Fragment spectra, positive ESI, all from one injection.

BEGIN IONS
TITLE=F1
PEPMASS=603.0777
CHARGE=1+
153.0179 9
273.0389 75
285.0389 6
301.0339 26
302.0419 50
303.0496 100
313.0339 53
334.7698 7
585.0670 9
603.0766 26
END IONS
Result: Assigned ions: 303.0496 C15H11O7+, 273.0389 C14H9O6+. Composition C30H19O14+; not identified further. Likely class: Flavonoids. Confidence 0.99. Eluted at 330 s.

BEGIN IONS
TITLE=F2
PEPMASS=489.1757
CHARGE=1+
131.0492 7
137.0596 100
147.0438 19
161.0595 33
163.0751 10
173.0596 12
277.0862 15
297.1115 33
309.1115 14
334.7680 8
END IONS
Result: Main product ions: 161.0595 C10H9O2+, 137.0596 C8H9O2+. Composition C25H29O10+; not identified further. Confidence 1.00. Eluted at 352 s.

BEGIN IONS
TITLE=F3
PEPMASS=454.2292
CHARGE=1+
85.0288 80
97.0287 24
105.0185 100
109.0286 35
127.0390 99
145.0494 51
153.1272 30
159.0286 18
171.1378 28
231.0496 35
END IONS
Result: Main product ions: 145.0494 C6H9O4+, 127.0390 C6H7O3+, 105.0185 C3H5O4+, 85.0288 C4H5O2+. C19H36NO11+; most likely C19H32O11 as [M+NH4]+. No structure assigned. Confidence 0.99. Eluted at 354 s.

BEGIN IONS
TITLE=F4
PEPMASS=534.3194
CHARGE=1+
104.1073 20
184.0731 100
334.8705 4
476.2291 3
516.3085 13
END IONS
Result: Main product ions: 516.3085 C26H47NO7P+, 184.0731 C5H15NO4P+, 104.1073 C5H14NO+. [M+H]+ of PC 18:2, C26H48NO8P. Confidence 0.91. Eluted at 386 s.

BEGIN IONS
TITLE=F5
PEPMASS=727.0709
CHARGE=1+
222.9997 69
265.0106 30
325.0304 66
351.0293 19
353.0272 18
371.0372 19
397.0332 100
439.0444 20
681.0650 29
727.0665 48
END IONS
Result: Precursor ion composition C20H25F2N4O21S+; no structure assigned. Eluted at 403 s.

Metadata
Organism: Cypripedium reginae
Mass spectrometer: Orbitrap Fusion
Setting: botanical garden, adult live plants
Material: flower
Title: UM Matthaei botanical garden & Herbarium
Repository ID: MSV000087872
